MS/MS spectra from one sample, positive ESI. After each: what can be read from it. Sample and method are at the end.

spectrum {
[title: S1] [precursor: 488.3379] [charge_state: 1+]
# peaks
70.0654:14 = C4H8N+;81.0339:5 = C5H5O+;82.0653:4;93.0701:5 = C7H9+;95.0857:6 = C7H11+;100.0757:14 = C5H10NO+
105.0697:6 = C8H9+;107.0854:5 = C8H11+;119.0857:7 = C9H11+;121.0647:17 = C8H9O+;123.0803:4 = C8H11O+;133.1017:4 = C10H13+
135.0806:4 = C9H11O+;149.1330:4;156.1021:6 = C8H14NO2+;159.1174:4 = C12H15+;161.0963:9 = C11H13O+;161.1324:51 = C12H17+
165.0910:5 = C10H13O2+;178.1230:6 = C11H16NO+;213.1643:5 = C16H21+;253.1951:8 = C19H25+;271.2052:55 = C19H27O+;381.2790:17 = C26H37O2+
410.3048:27 = C27H40NO2+ loss of C2H6O3;428.3156:100 = C27H42NO3+ loss of C2H4O2;470.3260:8 = C29H44NO4+ loss of H2O;488.3389:65 = C29H46NO5+ precursor
}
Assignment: Ion formula C29H46NO5+; adduct and structure open. tR 253 s.

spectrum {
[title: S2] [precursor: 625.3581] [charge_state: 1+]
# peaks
89.0596:17;126.0911:8 = C7H12NO+;133.0852:11;180.1018:8 = C10H14NO2+;197.8549:4;211.1235:11 = C14H15N2+
225.1380:11 = C15H17N2+;231.1127:24 = C13H15N2O2+;271.1441:7 = C16H19N2O2+;283.1426:7;285.1603:25 = C17H21N2O2+;301.1541:31 = C17H21N2O3+
329.1485:10 = C18H21N2O4+;343.1648:30 = C19H23N2O4+;344.1729:77 = C19H24N2O4+•;345.1843:5 = C24H25O2+;383.1290:7;399.8208:5
450.2424:5 = C31H32NO2+;468.2482:84 = C26H34N3O5+;593.3330:100 = C33H45N4O6+ loss of CH4O;607.0844:5
}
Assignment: Likely formula C34H48N4O7 ([M+H]+, ion C34H49N4O7+). tR 184 s.

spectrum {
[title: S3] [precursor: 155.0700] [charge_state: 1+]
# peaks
71.0493:8 = C4H7O+ loss of C4H4O2;72.9373:38;75.0443:1;79.0543:1;81.0336:4 = C5H5O+ loss of C3H6O2;82.0413:1
90.9476:16;95.0491:100 = C6H7O+ loss of C2H4O2;96.0569:3;97.0281:1;97.0647:9 = C6H9O+ loss of C2H2O2;108.9581:3
111.0439:2;112.0517:4;113.9636:41;123.0439:3;124.0518:3;125.0596:6 = C7H9O2+ loss of CH2O
127.0752:18 = C7H11O2+ loss of CO;131.9741:22;140.0462:1;155.0701:23 = C8H11O3+ precursor
}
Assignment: Ion formula C8H11O3+; adduct and structure open. tR 265 s.

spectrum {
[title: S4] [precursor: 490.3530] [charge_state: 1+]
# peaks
70.0654:9 = C4H8N+;93.0699:4;95.0856:4 = C7H11+;100.0757:8 = C5H10NO+;105.0698:6 = C8H9+;107.0853:5 = C8H11+
110.0599:4 = C6H8NO+;119.0856:5 = C9H11+;121.0649:18 = C8H9O+;121.1010:5 = C9H13+;133.1013:6 = C10H13+;135.1162:4 = C10H15+
145.1013:6 = C11H13+;147.1168:12 = C11H15+;156.1022:5 = C8H14NO2+;159.1170:9 = C12H15+;161.0960:5 = C11H13O+;161.1323:37 = C12H17+
165.0908:4 = C10H13O2+;173.1325:5 = C13H17+;178.1224:4 = C11H16NO+;255.2108:28 = C19H27+;273.2213:39 = C19H29O+;383.2937:20 = C26H39O2+
412.3205:27 = C27H42NO2+ loss of C2H6O3;430.3312:100 = C27H44NO3+ loss of C2H4O2;472.3420:15 = C29H46NO4+ loss of H2O;490.3528:83 = C29H48NO5+ precursor
}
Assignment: Ion formula C29H48NO5+; adduct and structure open. tR 239 s.

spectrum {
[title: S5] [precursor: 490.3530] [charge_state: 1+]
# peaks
70.0654:11 = C4H8N+;93.0698:5 = C7H9+;95.0854:4 = C7H11+;100.0756:9 = C5H10NO+;105.0698:6 = C8H9+;107.0853:5 = C8H11+
119.0854:6 = C9H11+;121.0647:15 = C8H9O+;121.1011:4 = C9H13+;133.1012:6 = C10H13+;135.0803:4;135.1167:4
145.1009:7 = C11H13+;147.1166:16 = C11H15+;156.1018:7 = C8H14NO2+;159.1167:9 = C12H15+;161.0961:6 = C11H13O+;161.1323:26 = C12H17+
165.0905:4 = C10H13O2+;173.1323:8 = C13H17+;178.1221:7 = C11H16NO+;255.2104:44 = C19H27+;273.2209:41 = C19H29O+;383.2941:22 = C26H39O2+
412.3201:25 = C27H42NO2+ loss of C2H6O3;430.3309:100 = C27H44NO3+ loss of C2H4O2;472.3416:11 = C29H46NO4+ loss of H2O;490.3522:91 = C29H48NO5+ precursor
}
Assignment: Ion formula C29H48NO5+; adduct and structure open. Class: Steroids and steroid derivatives. tR 253 s.

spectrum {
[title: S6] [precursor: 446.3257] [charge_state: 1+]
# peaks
81.0334:14 = C5H5O+;98.0963:21 = C6H12N+;156.1024:61 = C8H14NO2+;161.1323:89 = C12H17+;255.2105:38 = C19H27+;273.2211:92 = C19H29O+
421.2424:15;428.3159:100 = C27H42NO3+ loss of H2O
}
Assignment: Ion formula C27H44NO4+; adduct and structure open. tR 231 s.

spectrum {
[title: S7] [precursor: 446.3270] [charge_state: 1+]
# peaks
81.0337:1;83.0490:2;95.0854:1;100.0757:10 = C5H10NO+;105.0697:1;119.0854:1
121.0640:1;128.0704:12 = C6H10NO2+;147.1164:1;156.1018:3;159.1170:1;161.1322:10 = C12H17+
255.2093:2;271.2057:4 = C19H27O+;273.2202:3;407.3213:1;410.3040:2;411.2881:1
422.3662:1;428.3155:100 = C27H42NO3+ loss of H2O;446.3260:4 = C27H44NO4+ precursor
}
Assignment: Ion formula C27H44NO4+; adduct and structure open. tR 193 s.

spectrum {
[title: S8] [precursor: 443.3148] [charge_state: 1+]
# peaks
72.9122:5;81.0700:12 = C6H9+;95.0857:6 = C7H11+;105.0697:16 = C8H9+;107.0855:16 = C8H11+;119.0852:7 = C9H11+
121.1013:6 = C9H13+;131.0858:7 = C10H11+;135.0803:68 = C9H11O+;135.1168:8 = C10H15+;145.1010:10 = C11H13+;147.1166:16 = C11H15+
149.0962:35 = C10H13O+;157.1009:6 = C12H13+;159.1164:12 = C12H15+;161.1325:80 = C12H17+;163.1114:6 = C11H15O+;173.1326:11 = C13H17+
255.2102:34 = C19H27+;273.2213:100 = C19H29O+;383.2922:13;420.3458:6;443.3147:13 = C28H43O4+ precursor
}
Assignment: Ion formula C28H43O4+; adduct and structure open. tR 225 s.

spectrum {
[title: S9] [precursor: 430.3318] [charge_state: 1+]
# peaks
73.9490:1;78.8740:1;84.0808:10 = C5H10N+;95.0856:2;112.0756:17 = C6H10NO+;119.0858:2
124.1120:2;135.0805:1;140.0683:2;140.1060:3;149.1319:2;159.1170:2
161.1324:10 = C12H17+;180.1008:2;255.2111:3;271.2053:5 = C19H27O+;273.2211:5 = C19H29O+;296.9137:2
412.3206:100 = C27H42NO2+ loss of H2O;430.3345:12 = C27H44NO3+ precursor
}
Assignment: Ion formula C27H44NO3+; adduct and structure open. tR 240 s.

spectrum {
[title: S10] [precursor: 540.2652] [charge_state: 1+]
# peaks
73.0286:10 = C3H5O2+;81.0336:5 = C5H5O+;83.0493:4;87.0441:29 = C4H7O2+;89.0597:100 = C4H9O2+;90.0630:3
95.0490:8 = C6H7O+;99.0440:7 = C5H7O2+;107.0491:13 = C7H7O+;107.0703:3;111.0440:15 = C6H7O2+;113.0599:4 = C6H9O2+
133.0858:47 = C6H13O3+;137.0596:7 = C8H9O2+;151.0970:5 = C6H15O4+;155.0702:7 = C8H11O3+;175.0965:3;177.1119:8 = C8H17O4+
193.0856:8 = C11H13O3+;195.0650:19 = C10H11O4+;195.1229:7 = C8H19O5+;199.0969:5 = C10H15O4+;239.1489:4;243.1234:4
287.1483:3;327.2015:3;331.1748:3;540.2583:6
}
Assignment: Formula C23H38O13 ([M+NH4]+), rings plus double bonds: 5. No structure assigned. tR 128 s.

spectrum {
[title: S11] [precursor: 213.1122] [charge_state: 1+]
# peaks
73.0650:79 = C4H9O+;81.0336:17 = C5H5O+;83.0490:3;88.0756:7;95.0493:4;97.0645:17 = C6H9O+
109.0282:31 = C6H5O2+;111.0442:4;113.0594:7 = C6H9O2+;124.0514:20 = C7H8O2+•;125.0594:12 = C7H9O2+ loss of C4H8O2;139.0388:80 = C7H7O3+ loss of C4H10O
140.0466:9;141.0544:100 = C7H9O3+ loss of C4H8O;148.9687:8;155.9969:3;181.0865:5 = C10H13O3+ loss of CH4O;213.1119:82 = C11H17O4+ precursor
}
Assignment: Ion formula C11H17O4+; adduct and structure open. tR 251 s.

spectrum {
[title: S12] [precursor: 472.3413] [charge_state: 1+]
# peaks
79.0543:7 = C6H7+;81.0700:7 = C6H9+;91.0542:5 = C7H7+;93.0700:7 = C7H9+;95.0853:5 = C7H11+;105.0698:15 = C8H9+
107.0855:13 = C8H11+;119.0852:8 = C9H11+;123.0804:15 = C8H11O+;133.1010:9 = C10H13+;135.0804:56 = C9H11O+;135.1165:8 = C10H15+
140.1070:6 = C8H14NO+;145.1011:8 = C11H13+;147.0804:42 = C10H11O+;147.1166:17 = C11H15+;149.0959:24 = C10H13O+;159.1167:10 = C12H15+
161.1324:78 = C12H17+;163.1119:5 = C11H15O+;164.1074:6 = C10H14NO+;255.2110:39 = C19H27+;273.2212:100 = C19H29O+;383.2934:9 = C26H39O2+ loss of C3H7NO2
395.2935:26 = C27H39O2+ loss of C2H7NO2;412.3199:88 = C27H42NO2+ loss of C2H4O2;443.3154:40 = C28H43O4+ loss of CH3N;472.3422:11 = C29H46NO4+ precursor
}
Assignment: Ion formula C29H46NO4+; adduct and structure open. Class: Steroids and steroid derivatives. tR 226 s.

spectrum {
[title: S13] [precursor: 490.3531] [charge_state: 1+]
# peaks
70.0654:14 = C4H8N+;82.0651:6 = C5H8N+;93.0696:6 = C7H9+;100.0756:8 = C5H10NO+;105.0697:7 = C8H9+;107.0854:6 = C8H11+
119.0854:7 = C9H11+;121.0647:15 = C8H9O+;121.1009:5 = C9H13+;133.1008:5 = C10H13+;135.1166:5 = C10H15+;140.1067:4
145.1006:5 = C11H13+;147.1168:10 = C11H15+;156.1018:6 = C8H14NO2+;159.1168:8 = C12H15+;161.0959:6 = C11H13O+;161.1323:44 = C12H17+
165.0905:5 = C10H13O2+;173.1321:5 = C13H17+;178.1218:5 = C11H16NO+;255.2106:28 = C19H27+;273.2209:40 = C19H29O+;383.2931:24 = C26H39O2+
412.3211:30 = C27H42NO2+ loss of C2H6O3;430.3308:100 = C27H44NO3+ loss of C2H4O2;472.3411:9 = C29H46NO4+ loss of H2O;490.3525:86 = C29H48NO5+ precursor
}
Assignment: Ion formula C29H48NO5+; adduct and structure open. tR 234 s.

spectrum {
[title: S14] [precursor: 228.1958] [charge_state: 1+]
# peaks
71.0494:4 = C4H7O+;79.0544:9 = C6H7+;81.0700:38 = C6H9+;83.0856:32 = C6H11+;85.0649:4;93.0699:11 = C7H9+
95.0855:100 = C7H11+;97.0647:7 = C6H9O+;97.1012:17 = C7H13+;105.0699:6 = C8H9+;107.0854:6 = C8H11+;109.1012:51 = C8H13+
111.0803:7 = C7H11O+;119.0855:13 = C9H11+;123.1168:5 = C9H15+;128.9507:6;133.1010:17 = C10H13+ loss of C3H13NO2;137.0961:5
147.1169:9 = C11H15+ loss of C2H11NO2;149.1323:5 = C11H17+ loss of C2H9NO2;151.1477:7 = C11H19+ loss of C2H7NO2;163.9402:11;175.1480:47 = C13H19+ loss of 2 H2O + NH3;181.9502:5
193.1584:12 = C13H21O+ loss of H2O + NH3;210.1854:4;211.1684:4 = C13H23O2+ loss of NH3;228.1958:11 = C13H26NO2+ precursor
}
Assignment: Ion formula C13H26NO2+; adduct and structure open. tR 271 s.

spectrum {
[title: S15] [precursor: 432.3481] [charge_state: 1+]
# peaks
84.0809:13 = C5H10N+;85.0649:2;105.0700:5 = C8H9+;107.0851:3;107.8452:1;112.0759:4
119.0855:2;121.1011:3;131.0856:2;133.1009:2;140.1072:2;142.1234:2
145.1011:5 = C11H13+;147.1169:6 = C11H15+;149.0959:4;159.1165:4 = C12H15+;161.1325:32 = C12H17+;163.1119:3
173.1325:3;198.2067:2;232.0929:2;255.2104:20 = C19H27+;273.2212:39 = C19H29O+;326.0797:2
385.3116:3;414.3367:100 = C27H44NO2+ loss of H2O;415.3204:7 = C27H43O3+ loss of NH3;432.3468:40 = C27H46NO3+ precursor
}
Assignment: Likely formula C27H45NO3 ([M+H]+, ion C27H46NO3+). tR 203 s.
Structure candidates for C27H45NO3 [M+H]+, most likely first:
  CC1CNC2(OC3CC4C5CCC6CC(O)CCC6(C)C5CCC4(C)C3C2C)C(O)C1: 0.10
  none of these: 0.90

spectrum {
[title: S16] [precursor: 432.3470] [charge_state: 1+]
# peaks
76.0310:2;84.0808:13 = C5H10N+;98.0961:3;107.0850:6 = C8H11+;112.0756:4;121.1010:4 = C9H13+
135.1163:3;135.1504:3;145.1009:4;147.1168:7 = C11H15+;149.0954:3;159.0312:3
159.1168:8 = C12H15+;161.1328:13 = C12H17+;162.1276:5 = C11H16N+;173.1324:5 = C13H17+;255.2107:26 = C19H27+;261.0034:4
273.2212:37 = C19H29O+;385.3104:3;391.3922:3;414.3361:100 = C27H44NO2+ loss of H2O;415.3222:4;432.3465:72 = C27H46NO3+ precursor
}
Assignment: Likely formula C27H45NO3 ([M+H]+, ion C27H46NO3+). tR 236 s.
Structure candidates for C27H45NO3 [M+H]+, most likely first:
  CC1CNC2(OC3CC4C5CCC6CC(O)CCC6(C)C5CCC4(C)C3C2C)C(O)C1: 0.10
  none of these: 0.90

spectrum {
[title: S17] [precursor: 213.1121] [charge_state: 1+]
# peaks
71.0492:7 = C4H7O+;73.0650:82 = C4H9O+;79.0544:5 = C6H7+;81.0336:25 = C5H5O+;83.0491:7 = C5H7O+;88.0755:8
93.0335:6 = C6H5O+;95.0496:7 = C6H7O+;97.0647:19 = C6H9O+;109.0283:23 = C6H5O2+;111.0438:7 = C6H7O2+;113.0594:8 = C6H9O2+
121.0644:5 = C8H9O+ loss of C3H8O3;124.0518:20 = C7H8O2+•;125.0597:14 = C7H9O2+ loss of C4H8O2;139.0388:80 = C7H7O3+ loss of C4H10O;140.0460:9;141.0545:100 = C7H9O3+ loss of C4H8O
213.1124:81 = C11H17O4+ precursor
}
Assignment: Ion formula C11H17O4+; adduct and structure open. tR 236 s.

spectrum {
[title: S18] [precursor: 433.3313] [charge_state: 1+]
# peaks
81.0699:31 = C6H9+;93.0698:20 = C7H9+;95.0855:26 = C7H11+;105.0699:14 = C8H9+;109.1012:37 = C8H13+;119.0857:17 = C9H11+
121.1012:15 = C9H13+;133.1011:14 = C10H13+;143.0854:20 = C11H11+;145.1009:60 = C11H13+;147.1166:12 = C11H15+;157.1013:15 = C12H13+
159.1168:24 = C12H15+;169.1010:36 = C13H13+;171.1174:28 = C13H15+;183.1167:19 = C14H15+;197.1322:18 = C15H17+;211.1483:14 = C16H19+
213.1635:16 = C16H21+;225.1642:17 = C17H21+;251.1793:48;253.1953:15;297.2216:20;315.2317:19 = C21H31O2+
379.2989:31 = C27H39O+ loss of 3 H2O;397.3102:100 = C27H41O2+ loss of 2 H2O;415.3197:47 = C27H43O3+ loss of H2O;433.3325:32 = C27H45O4+ precursor
}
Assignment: Ion formula C27H45O4+; adduct and structure open. Class: Steroids and steroid derivatives. tR 279 s.

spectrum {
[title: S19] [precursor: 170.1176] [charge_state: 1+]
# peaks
71.0493:4 = C4H7O+ loss of C5H9NO;79.0542:4 = C6H7+ loss of C3H9NO2;82.0289:4 = C4H4NO+ loss of C5H12O;82.0652:15 = C5H8N+ loss of C4H8O2;85.0648:27 = C5H9O+ loss of C4H7NO;86.9751:4
87.9445:15;88.9523:7;91.0543:4 = C7H7+ loss of C2H9NO2;93.0699:19 = C7H9+ loss of C2H7NO2;95.0854:54 = C7H11+ loss of C2H5NO2;96.0443:13 = C5H6NO+ loss of C4H10O
96.0808:10 = C6H10N+ loss of C3H6O2;97.0521:4;97.0646:11 = C6H9O+ loss of C3H7NO;105.9551:17;108.0807:6 = C7H10N+ loss of C2H6O2;110.0600:57 = C6H8NO+ loss of C3H8O
110.0963:41 = C7H12N+ loss of C2H4O2;113.0962:7 = C7H13O+ loss of C2H3NO;123.0801:4 = C8H11O+ loss of CH5NO;123.9655:22;127.1117:15 = C8H15O+ loss of HNCO;128.9709:33
138.0911:100 = C8H12NO+ loss of CH4O;140.1069:43 = C8H14NO+ loss of CH2O;146.9815:65;170.1172:65 = C9H16NO2+ precursor
}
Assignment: Ion formula C9H16NO2+; adduct and structure open. tR 85 s.

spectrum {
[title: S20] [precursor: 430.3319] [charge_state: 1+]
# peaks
84.0809:4 = C5H10N+;88.0420:4;93.0699:5 = C7H9+;95.0855:7 = C7H11+;105.0697:8 = C8H9+;107.0856:10 = C8H11+
119.0855:10 = C9H11+;121.0649:7 = C8H9O+;121.1010:5 = C9H13+;133.1008:5 = C10H13+;135.1166:7 = C10H15+;140.1068:54 = C8H14NO+
145.1009:13 = C11H13+;147.1164:14 = C11H15+;159.1167:10 = C12H15+;161.1324:58 = C12H17+;164.1065:5 = C10H14NO+;165.0906:5 = C10H13O2+
173.1321:7 = C13H17+;175.0409:4;185.1315:5 = C14H17+;199.1476:4 = C15H19+;244.1820:4;255.2103:46 = C19H27+
273.2211:78 = C19H29O+;383.2940:10 = C26H39O2+ loss of CH5NO;412.3219:60 = C27H42NO2+ loss of H2O;430.3322:100 = C27H44NO3+ precursor
}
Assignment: Ion formula C27H44NO3+; adduct and structure open. Class: Steroids and steroid derivatives. tR 255 s.

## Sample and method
Organisms in the study include: Homo sapiens, Solanum lycopersicum
MS platform: Q Exactive
Study design: Benchmark dataset of mixtures of four extracts (human serum reference material, two human fecal samples, tomato seedling) combined at defined ratios. Runs were acquired on a Q Exactive under three chromatographic conditions to test ordination methods on gradients of sample proportions.
Extract: 70/30 methanol/water, SPE
Method: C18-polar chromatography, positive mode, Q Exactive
Group: mixture percent fecal 1_fecal 2_tomato_serum: 0_75_0_25
Material: mixture of extracts
Title: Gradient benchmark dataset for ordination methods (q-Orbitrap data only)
